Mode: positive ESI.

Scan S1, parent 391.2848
[91.0538, 11] [95.0828, 18] [107.0864, 25] [C8H11+] [109.1008, 17] [C8H13+]
[131.0849, 14] [C10H11+] [145.1003, 32] [C11H13+] [149.1331, 19] [C11H17+] [159.1174, 25] [C12H15+]
[161.1369, 12] [165.1250, 10] [171.1230, 10] [172.9450, 10]
[185.1316, 16] [C14H17+] [187.1478, 13] [C14H19+] [189.1618, 10] [199.1503, 32]
[201.1644, 25] [C15H21+] [215.1823, 14] [227.1441, 12] [228.1489, 12]
[251.1776, 10] [253.1991, 10] [269.2271, 15] [309.2566, 100] [C23H33+ (loss of CH6O4)]
[310.2593, 31] [319.2371, 13] [337.2547, 15] [C24H33O+ (loss of 3 H2O)] [355.2620, 68] [C24H35O2+ (loss of 2 H2O)]
ID: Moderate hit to 12-Ketolithocholic acid, CC(CCC(=O)O)C1CCC2C3CCC4CC(O)CCC4(C)C3CC(=O)C12C; C24H38O4 as [M+H]+. The formula is firmer than the structure. Retention 5.5 min.

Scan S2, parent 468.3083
[80.9492, 4] [86.0966, 19] [C5H12N+] [98.1053, 5] [104.1061, 26] [C5H14NO+]
[124.9962, 12] [139.0739, 4] [163.0106, 3] [184.0733, 100] [C5H15NO4P+]
[185.0766, 3] [194.8847, 4] [208.0010, 3] [209.8269, 4]
[222.8684, 5] [254.8197, 3] [257.9214, 3] [274.9318, 7]
[285.2386, 5] [299.3158, 4] [301.0045, 5] [303.9746, 4]
[309.1465, 5] [C13H26O6P+] [311.9367, 4] [349.0729, 4] [376.6743, 4]
[398.1075, 4] [419.8612, 4] [435.2350, 4] [468.3137, 8]
ID: Lipid: LPC 14:0 (C22H46NO7P, [M+H]+). Retention 5.5 min.

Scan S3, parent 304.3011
[87.0429, 6] [91.0533, 100] [C7H7+] [117.0738, 7] [158.9705, 6]
[168.8622, 3] [170.9189, 5] [179.1487, 5] [180.8810, 5]
[181.9773, 5] [206.9783, 9] [212.2366, 62] [C14H30N+ (loss of C7H8)] [213.2428, 11]
[222.9720, 5] [224.9102, 8] [228.8955, 5] [228.9534, 4]
[232.8110, 6] [241.1903, 5] [248.9829, 6] [249.0275, 6]
[256.2690, 6] [284.8311, 5] [302.3165, 8] [304.3026, 38] [precursor]
ID: The ion is C21H38N+. (p = 0.98). Retention 5.6 min.

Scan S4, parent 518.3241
[86.0960, 12] [C5H12N+] [104.1064, 47] [C5H14NO+] [125.0001, 10] [C2H6O4P+] [184.0731, 100] [C5H15NO4P+]
[185.0769, 9] [500.3126, 3] [518.3195, 7] [precursor]
ID: LPC 18:3, C26H48NO7P, [M+H]+; lysophosphatidylcholine by its class-specific fragments. Double-bond position and branching are not determined. Retention 5.7 min.

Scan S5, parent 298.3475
[85.0999, 4] [C6H13+] [95.0863, 3] [99.9870, 4] [101.0155, 3]
[102.1268, 11] [C6H16N+] [132.9656, 3] [136.9271, 4] [151.1178, 3]
[153.0528, 4] [161.0105, 5] [166.9326, 4] [172.9787, 3]
[184.2064, 9] [C12H26N+] [186.2212, 60] [C12H28N+] [187.2300, 8] [188.1115, 5]
[188.2208, 4] [200.8795, 3] [203.0173, 4] [213.0337, 4]
[223.1521, 6] [228.0186, 3] [233.8630, 4] [253.1149, 5]
[255.9688, 4] [277.1046, 3] [283.2383, 4] [298.3472, 100] [precursor]
ID: The ion is C20H44N+. Likely class: Organonitrogen compounds. (p = 0.93). Retention 5.8 min.

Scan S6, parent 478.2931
[80.9487, 8] [83.0491, 13] [C5H7O+] [85.1005, 10] [C6H13+] [95.0857, 22] [C7H11+]
[98.9816, 9] [105.0725, 12] [107.0808, 8] [110.0339, 8]
[119.0857, 14] [C9H11+] [123.1159, 22] [C9H15+] [133.1028, 9] [152.0166, 7]
[179.1376, 9] [184.8917, 9] [212.9128, 8] [217.0428, 8]
[242.8506, 8] [260.8891, 8] [263.2445, 17] [306.2792, 9] [C20H36NO+]
[313.8605, 9] [337.2754, 100] [C21H37O3+] [337.3160, 8] [338.2831, 21] [C17H41NO3P+]
[386.8934, 8] [430.2359, 9] [C21H37NO6P+ (loss of C2H8O)] [449.2566, 32] [450.2534, 14]
ID: lysophosphatidylethanolamine; LPE 18:2; C23H44NO7P; [M+H]+. Retention 5.9 min.

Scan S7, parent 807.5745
[357.2798, 8] [C24H37O2+] [415.2827, 100] [416.2861, 26] [417.2896, 4]
[433.2934, 16] [434.2967, 4]
ID: The ion is C48H80NaO8+. Likely class: Steroids and steroid derivatives. (p = 0.97). Retention 6.0 min.

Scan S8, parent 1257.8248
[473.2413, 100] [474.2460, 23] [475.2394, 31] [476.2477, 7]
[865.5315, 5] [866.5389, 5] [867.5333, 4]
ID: No annotation. Retention 6.0 min.

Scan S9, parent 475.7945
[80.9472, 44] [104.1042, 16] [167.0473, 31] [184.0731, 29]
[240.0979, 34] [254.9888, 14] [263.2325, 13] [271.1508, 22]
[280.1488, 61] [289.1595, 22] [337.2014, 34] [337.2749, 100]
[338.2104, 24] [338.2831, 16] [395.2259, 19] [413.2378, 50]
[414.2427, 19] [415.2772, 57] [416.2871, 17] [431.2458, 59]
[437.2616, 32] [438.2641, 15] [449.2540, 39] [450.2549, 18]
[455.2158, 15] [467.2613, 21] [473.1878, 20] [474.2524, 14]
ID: Not annotated. Retention 6.0 min.

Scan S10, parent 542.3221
[86.0964, 9] [C5H12N+] [104.1068, 47] [C5H14NO+] [105.1097, 4] [146.9818, 26] [C2H5NaO4P+]
[337.2744, 21] [C21H37O3+] [338.2792, 5] [483.2483, 100] [C23H41NaO7P+ (loss of C3H9N)] [484.2520, 29]
[502.3333, 3] [542.3179, 5] [precursor]
ID: C26H50NNaO7P+; most likely C26H50NO7P as [M+Na]+. No structure assigned. Likely class: Glycerophospholipids. (p = 0.99). Retention 6.0 min.

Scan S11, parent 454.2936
[85.1006, 7] [C6H13+] [137.1329, 5] [C10H17+] [155.0103, 13] [C3H8O5P+] [184.0746, 4]
[221.9145, 4] [239.2377, 5] [C16H31O+] [247.1794, 3] [252.8766, 4]
[282.2787, 24] [C18H36NO+] [304.9999, 3] [313.2734, 100] [C19H37O3+] [314.2741, 14]
[315.9371, 4] [381.0975, 3] [415.2795, 3] [449.2054, 3]
ID: [M+H]+ of LPE 16:0, C21H44NO7P (rule-based lipid annotation). Retention 6.2 min.

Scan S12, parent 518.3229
[86.0960, 11] [C5H12N+] [88.0385, 4] [104.1070, 55] [C5H14NO+] [146.9824, 17] [C2H5NaO4P+]
[184.0737, 40] [313.2761, 23] [C22H35N+•] [314.2788, 4] [415.2349, 3]
[459.2499, 100] [C21H41NaO7P+ (loss of C3H9N)] [460.2522, 20] [518.3224, 8] [precursor]
ID: Tentative: LPC 16:0 (C24H50NO7P, [M+Na]+). (lysophosphatidylcholine). Retention 6.2 min.

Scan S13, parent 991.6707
[104.1062, 30] [C5H14NO+] [184.0745, 23] [C12H10NO+] [459.2498, 5] [478.3312, 4]
[496.3400, 100] [497.3456, 27] [498.3447, 5] [518.3275, 4]
[991.6718, 14] [precursor]
ID: The ion is C48H101N2O14P2+. Likely class: Glycerophospholipids. (p = 0.98). Retention 6.2 min.

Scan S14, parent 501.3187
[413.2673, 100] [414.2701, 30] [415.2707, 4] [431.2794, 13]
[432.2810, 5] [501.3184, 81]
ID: C28H46NaO6+; most likely C28H46O6 as [M+Na]+. No structure assigned. (p = 0.99). Retention 6.4 min.
Possible structures for C28H46O6 [M+Na]+ (probability): CCCC(=O)OC1CCC2(C)C(C1)CC(O)C1C2CC(O)C2(C)C(C(C)CCC(=O)O)CCC12 (in silico) (7%) | CC(CCC(=O)OCC=CCO)C1CCC2C3C(O)CC4CC(O)CCC4(C)C3CC(O)C12C (6%) | not listed (87%)

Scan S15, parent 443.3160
[80.9457, 8] [91.0545, 8] [C7H7+] [101.0597, 12] [C5H9O2+] [105.0693, 20] [C8H9+]
[107.0839, 14] [119.0829, 9] [123.1171, 10] [C9H15+] [127.0761, 13] [C7H11O2+]
[135.1192, 8] [145.1030, 8] [149.1351, 7] [159.1160, 7] [C12H15+]
[185.1334, 13] [C14H17+] [187.1499, 9] [199.1530, 12] [211.1531, 12]
[213.1620, 16] [C16H21+] [221.1548, 7] [C14H21O2+] [227.1817, 27] [239.1820, 8]
[247.1684, 13] [C16H23O2+] [254.1987, 11] [261.1856, 12] [C17H25O2+] [273.1830, 7] [C18H25O2+]
[299.2011, 7] [C20H27O2+] [337.2585, 7] [355.2627, 100] [C24H35O2+ (loss of C4H8O2)] [356.2657, 16]
ID: The ion is C28H43O4+. Likely class: Steroids and steroid derivatives. (p = 0.94). Retention 6.4 min.

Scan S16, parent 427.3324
[118.0627, 6] [130.0637, 17] [144.0802, 55] [C10H10N+] [146.0598, 9] [C9H8NO+]
[157.0913, 6] [158.0922, 8] [168.0828, 52] [169.0833, 10]
[170.0960, 14] [C12H12N+] [182.0958, 10] [C13H12N+] [188.0711, 12] [C11H10NO2+] [196.1128, 6] [C14H14N+]
[210.0904, 14] [C14H12NO+] [240.2637, 8] [298.2773, 6] [310.2449, 5]
[350.2894, 30] [351.2860, 7] [352.3008, 8] [C25H38N+ (loss of C2H5NO2)] [354.3182, 54]
[355.3254, 10] [C25H41N+•] [364.3002, 32] [C26H38N+ (loss of CH5NO2)] [365.2986, 9] [367.3289, 6]
[379.3065, 6] [392.3005, 6] [410.3065, 100] [C27H40NO2+ (loss of NH3)] [411.3118, 33]
ID: C27H43N2O2+; most likely C27H42N2O2 as [M+H]+. No structure assigned. (p = 0.90). Retention 6.4 min.
Possible structures for C27H42N2O2 [M+H]+ (probability): CCCCCCCCCCCCCCCC1NC(C(=O)O)Cc2c1[nH]c1ccccc21 (in silico) (21%) | not listed (79%)

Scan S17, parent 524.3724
[86.0962, 10] [C5H12N+] [104.1059, 32] [C5H14NO+] [125.0003, 11] [C2H6O4P+] [184.0737, 100] [C5H15NO4P+]
[185.0770, 5] [258.1100, 5] [C8H21NO6P+] [339.2922, 7] [341.3071, 4]
[506.3654, 3] [524.3726, 9] [precursor]
ID: LPC 18:0, C26H54NO7P, [M+H]+; lysophosphatidylcholine by its class-specific fragments. Retention 6.6 min.

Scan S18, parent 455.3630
[130.0700, 12] [144.0797, 13] [C10H10N+] [145.0858, 12] [157.0874, 6]
[158.0982, 11] [168.0806, 28] [C12H10N+] [170.0900, 6] [184.0748, 6] [C12H10NO+]
[189.0685, 7] [C15H9+] [241.1096, 6] [268.3024, 17] [282.2798, 11] [C18H36NO+]
[283.2712, 5] [359.1666, 5] [378.3161, 35] [C27H40N+ (loss of C2H7NO2)] [379.3211, 8]
[380.3297, 5] [C27H42N+ (loss of C2H5NO2)] [381.3468, 7] [382.3479, 53] [C27H44N+ (loss of C2H3NO2)] [383.3513, 15]
[392.3268, 12] [392.3630, 5] [393.3235, 13] [C27H41N2+ (loss of C2H6O2)] [395.3598, 6]
[397.3267, 5] [438.3368, 100] [C29H44NO2+ (loss of NH3)] [439.3411, 28] [440.3577, 8]
ID: C29H47N2O2+; most likely C29H46N2O2 as [M+H]+. No structure assigned. (p = 0.89). Retention 6.6 min.
Possible structures for C29H46N2O2 [M+H]+ (probability): CCCCCCCCCCCCCCCCCC1NC(C(=O)O)Cc2c1[nH]c1ccccc21 (in silico) (20%) | not listed (80%)

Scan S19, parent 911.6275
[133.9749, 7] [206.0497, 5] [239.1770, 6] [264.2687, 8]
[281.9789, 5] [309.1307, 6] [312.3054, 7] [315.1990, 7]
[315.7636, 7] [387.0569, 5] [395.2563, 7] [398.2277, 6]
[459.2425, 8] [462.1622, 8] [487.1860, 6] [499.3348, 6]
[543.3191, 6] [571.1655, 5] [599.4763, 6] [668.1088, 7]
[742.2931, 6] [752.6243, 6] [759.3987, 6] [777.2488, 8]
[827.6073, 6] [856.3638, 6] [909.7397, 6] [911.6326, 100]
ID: No confident match or formula. Retention 6.7 min.

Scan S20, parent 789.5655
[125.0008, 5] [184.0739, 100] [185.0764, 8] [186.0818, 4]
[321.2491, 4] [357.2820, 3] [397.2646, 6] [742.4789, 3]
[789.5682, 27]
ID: No confident match or formula. Retention 6.7 min.

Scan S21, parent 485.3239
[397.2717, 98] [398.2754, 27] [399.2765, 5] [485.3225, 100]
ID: C28H46NaO5+; most likely C28H46O5 as [M+Na]+. No structure assigned. (p = 0.97). Retention 6.8 min.
Possible structures for C28H46O5 [M+Na]+ (probability): CCCC(=O)OC1CCC2(C)C(C1)CC(O)C1C2CCC2(C)C(C(C)CCC(=O)O)CCC12 (in silico) (6%) | CC(CCC(=O)OCC=CCO)C1CCC2C3CCC4CC(O)CCC4(C)C3CC(O)C12C (4%) | CCCC(=O)OC1CCC2(C)C(CCC3C2CC(O)C2(C)C(C(C)CCC(=O)O)CCC32)C1 (in silico) (4%) | not listed (86%)

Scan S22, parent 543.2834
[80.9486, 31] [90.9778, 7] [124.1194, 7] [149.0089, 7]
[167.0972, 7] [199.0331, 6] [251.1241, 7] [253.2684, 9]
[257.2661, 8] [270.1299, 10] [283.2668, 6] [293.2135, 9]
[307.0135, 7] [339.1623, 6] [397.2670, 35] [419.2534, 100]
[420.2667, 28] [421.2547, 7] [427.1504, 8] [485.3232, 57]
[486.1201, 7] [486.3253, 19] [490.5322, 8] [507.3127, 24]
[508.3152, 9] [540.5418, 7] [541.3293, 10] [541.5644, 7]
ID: Not annotated. Retention 6.8 min.

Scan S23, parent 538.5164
[87.0430, 4] [C4H7O2+] [93.0667, 4] [164.9291, 4] [189.0155, 5]
[200.9382, 6] [220.0859, 4] [228.9982, 4] [235.1190, 5]
[252.2706, 11] [255.1568, 5] [258.1148, 6] [264.2697, 100] [C18H34N+]
[265.2723, 11] [266.2747, 5] [282.2794, 25] [C18H36NO+] [283.1240, 5]
[290.7714, 4] [302.2728, 4] [311.3111, 7] [344.7827, 6]
[393.2558, 6] [419.2571, 6] [435.2253, 5] [461.3585, 5]
[495.2221, 4] [535.3238, 5] [536.3197, 6] [536.5788, 7]
ID: Fragments are those of a ceramide. Mass fits Cer 18:1;O2/16:0, C34H67NO3, as [M+H]+. Double-bond positions are not determined. Retention 6.8 min.

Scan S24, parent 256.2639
[81.0685, 1] [83.0875, 2] [84.0456, 1] [85.1009, 2] [C6H13+]
[86.1014, 1] [88.0755, 14] [C4H10NO+] [92.9466, 1] [95.0846, 2] [C7H11+]
[96.0882, 1] [102.0916, 7] [C5H12NO+] [111.1161, 2] [C8H15+] [115.9605, 1]
[116.1050, 4] [116.9743, 1] [130.1238, 2] [144.1371, 4] [C8H18NO+]
[146.9615, 2] [158.1579, 2] [172.1688, 1] [C10H22NO+ (loss of C6H12)] [176.9824, 1]
[184.1148, 1] [185.9986, 1] [186.1811, 1] [190.0021, 1]
[214.2190, 2] [228.1473, 1] [236.2432, 1] [256.2636, 100] [precursor]
ID: The ion is C16H34NO+. (p = 0.98). Retention 6.9 min.

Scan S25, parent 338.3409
[81.0690, 60] [C6H9+] [83.0848, 100] [C6H11+] [85.1010, 14] [C6H13+] [86.0573, 16]
[93.0679, 24] [94.0719, 14] [95.0856, 49] [C7H11+] [97.0650, 27] [C6H9O+]
[97.1001, 36] [C7H13+] [98.1042, 14] [100.0751, 58] [C5H10NO+] [107.0849, 44] [C8H11+]
[109.1010, 30] [C8H13+] [110.1010, 13] [111.0810, 48] [C7H11O+] [111.1171, 26] [C8H15+]
[114.0905, 40] [C6H12NO+] [121.0992, 16] [123.1181, 11] [125.0971, 32] [C8H13O+]
[135.1159, 42] [C10H15+] [139.1144, 26] [149.1332, 26] [C11H17+] [163.1482, 24] [C12H19+]
[198.1844, 12] [C12H24NO+] [280.1205, 11] [321.3151, 25] [C22H41O+ (loss of NH3)] [338.3431, 60] [precursor]
ID: The ion is C22H44NO+. Likely class: Fatty Acyls. (p = 1.00). Retention 7.0 min.

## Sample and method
Source: Catabacter hongkongensis
MS platform: maXis
Study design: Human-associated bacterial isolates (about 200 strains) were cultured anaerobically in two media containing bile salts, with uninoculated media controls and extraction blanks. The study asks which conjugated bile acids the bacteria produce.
Medium: fecal culture medium with bile salts
Time: 72 h anaerobic incubation
Strain: Catabacter hongkongensis AB8_9
Extract: methanol
Material: bacterial culture
Method: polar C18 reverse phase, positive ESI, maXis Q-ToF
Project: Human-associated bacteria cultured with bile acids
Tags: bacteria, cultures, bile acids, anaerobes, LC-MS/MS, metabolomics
